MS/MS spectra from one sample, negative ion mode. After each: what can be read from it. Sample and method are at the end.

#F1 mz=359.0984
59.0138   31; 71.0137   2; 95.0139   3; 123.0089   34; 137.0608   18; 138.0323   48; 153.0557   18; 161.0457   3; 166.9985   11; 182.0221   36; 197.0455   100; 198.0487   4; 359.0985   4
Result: Ion C15H19O10-, likely [M-H]- of C15H20O10; structure open. Class: Tannins. CE 27.5.
Peak assignments: 359.0985 precursor; 197.0455 C9H9O5-; 182.0221 C8H6O5-•; 153.0557 C8H9O3-; 138.0323 C7H6O3-•; 137.0608 C8H9O2-; 59.0138 C2H3O2-

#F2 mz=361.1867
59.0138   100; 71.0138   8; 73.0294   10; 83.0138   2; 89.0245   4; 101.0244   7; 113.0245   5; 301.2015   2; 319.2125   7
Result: Composition C17H29O8-; not identified further. CE 27.5.
Peak assignments: 113.0245 C5H5O3-; 101.0244 C4H5O3-; 89.0245 C3H5O3-; 73.0294 C3H5O2-; 71.0138 C3H3O2-; 59.0138 C2H3O2-

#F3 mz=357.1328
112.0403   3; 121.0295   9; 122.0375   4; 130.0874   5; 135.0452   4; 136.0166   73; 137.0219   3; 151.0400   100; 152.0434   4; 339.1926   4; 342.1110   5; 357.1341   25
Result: Putatively pinoresinol (C20H22O6, [M-H]-): COc1cc(C2OCC3C(c4ccc(O)c(OC)c4)OCC23)ccc1O. Belongs to Lignans, neolignans and related compounds / Furanoid lignans. CE 27.5.
Peak assignments: 357.1341 precursor; 151.0400 C8H7O3-; 136.0166 C7H4O3-•; 121.0295 C7H5O2- (piece *c1ccc(O)c(OC)c1)

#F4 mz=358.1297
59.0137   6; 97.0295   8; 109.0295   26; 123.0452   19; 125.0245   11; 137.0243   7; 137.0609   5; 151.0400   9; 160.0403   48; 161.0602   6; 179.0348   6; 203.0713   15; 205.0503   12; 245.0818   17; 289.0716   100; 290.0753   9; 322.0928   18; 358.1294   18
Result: Ion C19H20NO6-, likely [M-H]- of C19H21NO6; structure open. CE 27.5.
Peak assignments: 358.1294 precursor; 289.0716 C15H13O6- (loss of C4H7N); 245.0818 C14H13O4-; 205.0503 C11H9O4-; 203.0713 C12H11O3-; 179.0348 C9H7O4-; 161.0602 C10H9O2-; 160.0403 C9H6NO2-; 151.0400 C8H7O3-; 137.0609 C8H9O2-; 137.0243 C7H5O3-; 125.0245 C6H5O3-; 123.0452 C7H7O2-; 109.0295 C6H5O2-; 97.0295 C5H5O2-; 59.0137 C2H3O2-

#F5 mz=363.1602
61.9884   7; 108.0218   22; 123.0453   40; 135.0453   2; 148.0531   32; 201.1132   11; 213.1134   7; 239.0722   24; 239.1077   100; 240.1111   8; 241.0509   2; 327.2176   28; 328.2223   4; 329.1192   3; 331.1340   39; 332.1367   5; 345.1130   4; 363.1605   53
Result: Tentative composition C23H23O4-. CE 27.5.
Peak assignments: 363.1605 precursor; 331.1340 C22H19O3- (loss of CH4O); 239.1077 C16H15O2-; 239.0722 C15H11O3-; 213.1134 C11H17O4-; 148.0531 C9H8O2-•; 123.0453 C7H7O2-; 108.0218 C6H4O2-•

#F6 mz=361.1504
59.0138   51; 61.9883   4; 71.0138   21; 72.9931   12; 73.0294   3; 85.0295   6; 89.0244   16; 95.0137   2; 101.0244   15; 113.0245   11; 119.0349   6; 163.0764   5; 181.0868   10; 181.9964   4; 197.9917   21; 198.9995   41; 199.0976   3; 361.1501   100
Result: Ion C16H25O9-, likely [M-H]- of C16H26O9; structure open. CE 27.5.
Peak assignments: 361.1501 precursor; 199.0976 C10H15O4-; 181.0868 C10H13O3-; 163.0764 C10H11O2-; 119.0349 C4H7O4-; 113.0245 C5H5O3-; 101.0244 C4H5O3-; 95.0137 C5H3O2-; 89.0244 C3H5O3-; 85.0295 C4H5O2-; 73.0294 C3H5O2-; 72.9931 C2HO3-; 71.0138 C3H3O2-; 59.0138 C2H3O2-

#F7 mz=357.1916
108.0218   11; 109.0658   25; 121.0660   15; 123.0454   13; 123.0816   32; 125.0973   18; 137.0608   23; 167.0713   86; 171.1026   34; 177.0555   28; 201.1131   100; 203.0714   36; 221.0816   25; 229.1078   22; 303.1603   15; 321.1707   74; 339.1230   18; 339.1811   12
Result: Ion C18H29O7-, likely [M-H]- of C18H30O7; structure open. CE 27.5.
Peak assignments: 339.1811 C18H27O6- (loss of H2O); 321.1707 C18H25O5- (loss of 2 H2O); 303.1603 C18H23O4- (loss of 3 H2O); 229.1078 C11H17O5-; 201.1131 C10H17O4-; 177.0555 C10H9O3-; 171.1026 C9H15O3-; 167.0713 C9H11O3-; 137.0608 C8H9O2-; 125.0973 C8H13O-; 123.0816 C8H11O-; 123.0454 C7H7O2-; 121.0660 C8H9O-; 109.0658 C7H9O-; 108.0218 C6H4O2-•

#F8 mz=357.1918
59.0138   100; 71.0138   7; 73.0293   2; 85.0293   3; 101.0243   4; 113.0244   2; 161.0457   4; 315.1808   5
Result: Ion C18H29O7-, likely [M-H]- of C18H30O7; structure open. CE 27.5.
Peak assignments: 315.1808 C16H27O6- (loss of C2H2O); 101.0243 C4H5O3-; 71.0138 C3H3O2-; 59.0138 C2H3O2-

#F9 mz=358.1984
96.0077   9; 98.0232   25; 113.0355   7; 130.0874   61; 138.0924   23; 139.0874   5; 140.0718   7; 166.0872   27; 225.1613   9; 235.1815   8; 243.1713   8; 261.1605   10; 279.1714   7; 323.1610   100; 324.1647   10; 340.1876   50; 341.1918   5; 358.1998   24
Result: Composition C16H28N3O6-; not identified further. Class: Polypeptides. CE 27.5.
Peak assignments: 358.1998 precursor; 340.1876 C16H26N3O5- (loss of H2O); 323.1610 C16H23N2O5- (loss of H2O + NH3); 279.1714 C15H23N2O3- (loss of CH5NO3); 261.1605 C15H21N2O2- (loss of CH7NO4); 243.1713 C12H23N2O3-; 235.1815 C14H23N2O-; 225.1613 C12H21N2O2-; 166.0872 C9H12NO2-; 140.0718 C7H10NO2-; 139.0874 C7H11N2O-; 138.0924 C8H12NO-; 130.0874 C6H12NO2-; 113.0355 C4H5N2O2-

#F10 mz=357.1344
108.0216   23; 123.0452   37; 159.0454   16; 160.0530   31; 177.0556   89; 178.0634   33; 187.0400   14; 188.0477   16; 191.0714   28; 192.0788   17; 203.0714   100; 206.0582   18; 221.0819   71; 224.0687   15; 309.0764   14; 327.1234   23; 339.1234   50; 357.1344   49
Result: Ion C20H21O6-, likely [M-H]- of C20H22O6; structure open. CE 27.5.
Peak assignments: 357.1344 precursor; 339.1234 C20H19O5- (loss of H2O); 327.1234 C19H19O5- (loss of CH2O); 309.0764 C18H13O5- (loss of C2H8O); 224.0687 C11H12O5-•; 221.0819 C12H13O4-; 206.0582 C11H10O4-•; 203.0714 C12H11O3-; 192.0788 C11H12O3-•; 191.0714 C11H11O3-; 188.0477 C11H8O3-•; 187.0400 C11H7O3-; 178.0634 C10H10O3-•; 177.0556 C10H9O3-; 160.0530 C10H8O2-•; 159.0454 C10H7O2-; 123.0452 C7H7O2-; 108.0216 C6H4O2-•

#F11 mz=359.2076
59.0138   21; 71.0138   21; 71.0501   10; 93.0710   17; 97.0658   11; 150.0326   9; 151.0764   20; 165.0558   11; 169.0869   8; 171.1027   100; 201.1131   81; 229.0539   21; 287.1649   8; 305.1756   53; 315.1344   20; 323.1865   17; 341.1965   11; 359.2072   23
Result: Ion C18H31O7-, likely [M-H]- of C18H32O7; structure open. Class: Fatty Acyls. CE 27.5.
Peak assignments: 359.2072 precursor; 341.1965 C18H29O6- (loss of H2O); 323.1865 C18H27O5- (loss of 2 H2O); 305.1756 C18H25O4- (loss of 3 H2O); 287.1649 C18H23O3- (loss of H8O4); 201.1131 C10H17O4-; 171.1027 C9H15O3-; 169.0869 C9H13O3-; 165.0558 C9H9O3-; 151.0764 C9H11O2-; 97.0658 C6H9O-; 93.0710 C7H9-; 71.0501 C4H7O-; 71.0138 C3H3O2-; 59.0138 C2H3O2-

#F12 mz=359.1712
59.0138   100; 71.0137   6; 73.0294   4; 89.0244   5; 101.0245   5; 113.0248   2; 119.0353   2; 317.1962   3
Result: Composition C17H27O8-; not identified further. CE 27.5.
Peak assignments: 101.0245 C4H5O3-; 89.0244 C3H5O3-; 73.0294 C3H5O2-; 71.0137 C3H3O2-; 59.0138 C2H3O2-

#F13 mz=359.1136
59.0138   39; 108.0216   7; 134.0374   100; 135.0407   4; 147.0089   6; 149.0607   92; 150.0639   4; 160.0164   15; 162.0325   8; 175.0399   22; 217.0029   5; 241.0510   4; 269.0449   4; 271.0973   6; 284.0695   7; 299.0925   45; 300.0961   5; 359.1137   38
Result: Composition C19H19O7-; not identified further. CE 27.5.
Peak assignments: 359.1137 precursor; 299.0925 C17H15O5- (loss of C2H4O2); 271.0973 C16H15O4- (loss of C3H4O3); 241.0510 C14H9O4-; 175.0399 C10H7O3-; 149.0607 C9H9O2-; 134.0374 C8H6O2-•; 59.0138 C2H3O2-

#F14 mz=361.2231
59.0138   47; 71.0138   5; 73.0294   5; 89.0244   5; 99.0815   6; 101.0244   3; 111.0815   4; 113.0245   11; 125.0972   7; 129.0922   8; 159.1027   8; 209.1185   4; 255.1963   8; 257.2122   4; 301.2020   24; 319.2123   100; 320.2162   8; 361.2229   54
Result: Composition C18H33O7-; not identified further. CE 27.5.
Peak assignments: 361.2229 precursor; 319.2123 C16H31O6- (loss of C2H2O); 301.2020 C16H29O5- (loss of C2H4O2); 257.2122 C15H29O3-; 255.1963 C15H27O3-; 159.1027 C8H15O3-; 129.0922 C7H13O2-; 125.0972 C8H13O-; 113.0245 C5H5O3-; 99.0815 C6H11O-; 89.0244 C3H5O3-; 73.0294 C3H5O2-; 71.0138 C3H3O2-; 59.0138 C2H3O2-

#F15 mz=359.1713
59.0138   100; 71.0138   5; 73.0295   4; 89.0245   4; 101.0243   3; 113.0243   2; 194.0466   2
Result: Composition C17H27O8-; not identified further. CE 27.5.
Peak assignments: 89.0245 C3H5O3-; 73.0295 C3H5O2-; 71.0138 C3H3O2-; 59.0138 C2H3O2-

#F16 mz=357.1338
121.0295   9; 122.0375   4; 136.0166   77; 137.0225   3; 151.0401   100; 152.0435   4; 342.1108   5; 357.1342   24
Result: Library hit: pinoresinol; C20H22O6; [M-H]-; COc1cc(C2OCC3C(c4ccc(O)c(OC)c4)OCC23)ccc1O. (Furanoid lignans). CE 27.5.
Peak assignments: 357.1342 precursor; 151.0401 C8H7O3-; 136.0166 C7H4O3-•; 121.0295 C7H5O2- (piece *c1ccc(O)c(OC)c1)

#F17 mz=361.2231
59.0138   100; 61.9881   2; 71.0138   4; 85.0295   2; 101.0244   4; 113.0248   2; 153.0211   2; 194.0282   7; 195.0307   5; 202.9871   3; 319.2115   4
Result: Ion C18H33O7-, likely [M-H]- of C18H34O7; structure open. Class: Fatty Acyls. CE 27.5.
Peak assignments: 71.0138 C3H3O2-; 59.0138 C2H3O2-

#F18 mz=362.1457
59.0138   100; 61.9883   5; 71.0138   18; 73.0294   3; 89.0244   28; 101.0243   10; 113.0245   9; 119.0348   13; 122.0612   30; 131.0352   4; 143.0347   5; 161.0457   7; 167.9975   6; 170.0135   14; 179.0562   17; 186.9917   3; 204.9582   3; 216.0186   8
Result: Composition C15H24NO9-; not identified further. CE 27.5.
Peak assignments: 179.0562 C6H11O6-; 161.0457 C6H9O5-; 143.0347 C6H7O4-; 122.0612 C7H8NO-; 119.0348 C4H7O4-; 113.0245 C5H5O3-; 101.0243 C4H5O3-; 89.0244 C3H5O3-; 71.0138 C3H3O2-; 59.0138 C2H3O2-

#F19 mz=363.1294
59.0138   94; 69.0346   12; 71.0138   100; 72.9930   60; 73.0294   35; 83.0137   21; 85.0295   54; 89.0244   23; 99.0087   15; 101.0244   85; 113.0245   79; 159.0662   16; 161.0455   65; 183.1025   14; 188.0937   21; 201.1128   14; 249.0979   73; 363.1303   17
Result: Composition C15H23O10-; not identified further. CE 27.5.
Peak assignments: 363.1303 precursor; 249.0979 C10H17O7-; 201.1128 C10H17O4-; 183.1025 C10H15O3-; 161.0455 C6H9O5-; 159.0662 C7H11O4-; 113.0245 C5H5O3-; 101.0244 C4H5O3-; 99.0087 C4H3O3-; 89.0244 C3H5O3-; 85.0295 C4H5O2-; 83.0137 C4H3O2-; 73.0294 C3H5O2-; 72.9930 C2HO3-; 71.0138 C3H3O2-; 69.0346 C4H5O-; 59.0138 C2H3O2-

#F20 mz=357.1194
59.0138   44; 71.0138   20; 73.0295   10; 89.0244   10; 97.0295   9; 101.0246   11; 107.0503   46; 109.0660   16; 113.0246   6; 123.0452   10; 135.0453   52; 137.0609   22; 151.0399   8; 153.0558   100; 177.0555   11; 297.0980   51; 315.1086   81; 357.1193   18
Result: Composition C16H21O9-; not identified further. Class: Organooxygen compounds. CE 27.5.
Peak assignments: 357.1193 precursor; 315.1086 C14H19O8- (loss of C2H2O); 297.0980 C14H17O7- (loss of C2H4O2); 177.0555 C10H9O3-; 153.0558 C8H9O3-; 151.0399 C8H7O3-; 137.0609 C8H9O2-; 135.0453 C8H7O2-; 123.0452 C7H7O2-; 113.0246 C5H5O3-; 109.0660 C7H9O-; 107.0503 C7H7O-; 101.0246 C4H5O3-; 97.0295 C5H5O2-; 89.0244 C3H5O3-; 73.0295 C3H5O2-; 71.0138 C3H3O2-; 59.0138 C2H3O2-

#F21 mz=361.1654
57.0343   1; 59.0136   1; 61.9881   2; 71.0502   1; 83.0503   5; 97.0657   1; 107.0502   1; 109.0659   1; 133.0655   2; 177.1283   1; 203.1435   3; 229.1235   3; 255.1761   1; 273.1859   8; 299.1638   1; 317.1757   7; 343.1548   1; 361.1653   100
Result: Composition C20H25O6-; not identified further. CE 27.5.
Peak assignments: 361.1653 precursor; 343.1548 C20H23O5- (loss of H2O); 317.1757 C19H25O4- (loss of CO2); 273.1859 C18H25O2- (loss of C2O4); 255.1761 C18H23O-; 229.1235 C15H17O2-; 203.1435 C14H19O-; 177.1283 C12H17O-; 133.0655 C9H9O-; 109.0659 C7H9O-; 107.0502 C7H7O-; 97.0657 C6H9O-; 83.0503 C5H7O-; 71.0502 C4H7O-; 59.0136 C2H3O2-; 57.0343 C3H5O-

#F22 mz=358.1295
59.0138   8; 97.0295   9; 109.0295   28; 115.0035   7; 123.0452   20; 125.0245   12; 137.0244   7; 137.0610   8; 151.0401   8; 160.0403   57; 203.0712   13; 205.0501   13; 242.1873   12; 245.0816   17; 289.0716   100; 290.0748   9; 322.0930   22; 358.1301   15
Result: Ion C19H20NO6-, likely [M-H]- of C19H21NO6; structure open. CE 27.5.
Peak assignments: 358.1301 precursor; 289.0716 C15H13O6- (loss of C4H7N); 245.0816 C14H13O4-; 205.0501 C11H9O4-; 203.0712 C12H11O3-; 160.0403 C9H6NO2-; 151.0401 C8H7O3-; 137.0610 C8H9O2-; 137.0244 C7H5O3-; 125.0245 C6H5O3-; 123.0452 C7H7O2-; 115.0035 C4H3O4-; 109.0295 C6H5O2-; 97.0295 C5H5O2-; 59.0138 C2H3O2-

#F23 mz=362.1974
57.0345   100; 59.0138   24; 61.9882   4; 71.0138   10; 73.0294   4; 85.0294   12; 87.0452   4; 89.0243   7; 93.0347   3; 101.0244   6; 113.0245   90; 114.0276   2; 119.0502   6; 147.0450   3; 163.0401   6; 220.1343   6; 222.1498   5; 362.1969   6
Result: Ion C20H28NO5-, likely [M-H]- of C20H29NO5; structure open. CE 27.5.
Peak assignments: 362.1969 precursor; 222.1498 C13H20NO2-; 220.1343 C13H18NO2-; 163.0401 C9H7O3-; 119.0502 C8H7O-; 113.0245 C5H5O3-; 101.0244 C4H5O3-; 89.0243 C3H5O3-; 87.0452 C4H7O2-; 85.0294 C4H5O2-; 71.0138 C3H3O2-; 59.0138 C2H3O2-; 57.0345 C3H5O-

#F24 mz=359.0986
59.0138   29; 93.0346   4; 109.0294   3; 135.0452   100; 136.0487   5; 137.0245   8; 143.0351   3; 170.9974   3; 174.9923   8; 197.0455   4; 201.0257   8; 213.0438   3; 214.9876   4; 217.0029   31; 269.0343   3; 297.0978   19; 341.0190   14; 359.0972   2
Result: Ion C15H19O10-, likely [M-H]- of C15H20O10; structure open. Class: Organooxygen compounds. CE 27.5.
Peak assignments: 359.0972 precursor; 297.0978 C14H17O7- (loss of CH2O3); 201.0257 C4H9O9-; 197.0455 C9H9O5-; 137.0245 C7H5O3-; 135.0452 C8H7O2-; 93.0346 C6H5O-; 59.0138 C2H3O2-

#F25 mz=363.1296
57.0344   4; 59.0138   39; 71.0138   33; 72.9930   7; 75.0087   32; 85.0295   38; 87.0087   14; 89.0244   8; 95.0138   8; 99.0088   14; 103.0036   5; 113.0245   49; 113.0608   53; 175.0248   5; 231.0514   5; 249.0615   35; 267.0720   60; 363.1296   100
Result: Composition C15H23O10-; not identified further. CE 27.5.
Peak assignments: 363.1296 precursor; 267.0720 C9H15O9- (loss of C6H8O); 249.0615 C9H13O8-; 231.0514 C9H11O7-; 175.0248 C6H7O6-; 113.0608 C6H9O2-; 113.0245 C5H5O3-; 103.0036 C3H3O4-; 99.0088 C4H3O3-; 95.0138 C5H3O2-; 89.0244 C3H5O3-; 87.0087 C3H3O3-; 85.0295 C4H5O2-; 75.0087 C2H3O3-; 72.9930 C2HO3-; 71.0138 C3H3O2-; 59.0138 C2H3O2-; 57.0344 C3H5O-

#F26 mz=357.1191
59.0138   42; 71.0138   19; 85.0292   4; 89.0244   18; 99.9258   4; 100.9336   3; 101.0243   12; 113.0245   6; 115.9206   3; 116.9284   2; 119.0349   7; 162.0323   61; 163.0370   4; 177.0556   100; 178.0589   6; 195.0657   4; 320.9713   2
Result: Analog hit: Hydroxytyrosol 1-O-glucoside | OCC1OC(OCCc2ccc(O)c(O)c2)C(O)C(O)C1O | [M-H]- | delta +42.0106 | +C2H2O. 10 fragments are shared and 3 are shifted. Formula C16H22O9, [M-H]-. The formula is firmer than the structure. CE 27.5.
Peak assignments: 195.0657 C10H11O4-; 177.0556 C10H9O3-; 119.0349 C4H7O4-; 113.0245 C5H5O3-; 101.0243 C4H5O3-; 89.0244 C3H5O3-; 85.0292 C4H5O2-; 71.0138 C3H3O2-; 59.0138 C2H3O2-

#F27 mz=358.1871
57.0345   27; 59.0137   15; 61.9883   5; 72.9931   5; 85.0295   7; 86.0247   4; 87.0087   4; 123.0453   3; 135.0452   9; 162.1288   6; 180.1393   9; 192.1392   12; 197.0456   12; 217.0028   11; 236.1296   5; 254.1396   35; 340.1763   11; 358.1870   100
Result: Composition C17H28NO7-; not identified further. CE 27.5.
Peak assignments: 358.1870 precursor; 340.1763 C17H26NO6- (loss of H2O); 254.1396 C13H20NO4-; 236.1296 C13H18NO3-; 197.0456 C9H9O5-; 192.1392 C12H18NO-; 180.1393 C11H18NO-; 162.1288 C11H16N-; 135.0452 C8H7O2-; 123.0453 C7H7O2-; 87.0087 C3H3O3-; 86.0247 C3H4NO2-; 85.0295 C4H5O2-; 72.9931 C2HO3-; 59.0137 C2H3O2-; 57.0345 C3H5O-

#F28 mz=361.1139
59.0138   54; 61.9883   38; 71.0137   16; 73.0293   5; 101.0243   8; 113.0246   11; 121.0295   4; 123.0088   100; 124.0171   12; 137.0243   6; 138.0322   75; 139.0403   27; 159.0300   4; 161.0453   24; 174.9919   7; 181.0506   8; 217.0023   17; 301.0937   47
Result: Composition C15H21O10-; not identified further. Class: Organooxygen compounds. CE 27.5.
Peak assignments: 301.0937 C13H17O8- (loss of C2H4O2); 181.0506 C9H9O4-; 161.0453 C6H9O5-; 159.0300 C6H7O5-; 139.0403 C7H7O3-; 138.0322 C7H6O3-•; 137.0243 C7H5O3-; 124.0171 C6H4O3-•; 121.0295 C7H5O2-; 113.0246 C5H5O3-; 101.0243 C4H5O3-; 73.0293 C3H5O2-; 71.0137 C3H3O2-; 59.0138 C2H3O2-

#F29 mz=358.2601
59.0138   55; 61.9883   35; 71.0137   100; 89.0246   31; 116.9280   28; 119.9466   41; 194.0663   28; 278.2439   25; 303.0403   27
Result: Composition C19H36NO5-; not identified further. CE 27.5.
Peak assignments: 89.0246 C3H5O3-; 71.0137 C3H3O2-; 59.0138 C2H3O2-

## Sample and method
Organism listed for the study: Stemona japonica
Acquired on: Q Exactive
Title: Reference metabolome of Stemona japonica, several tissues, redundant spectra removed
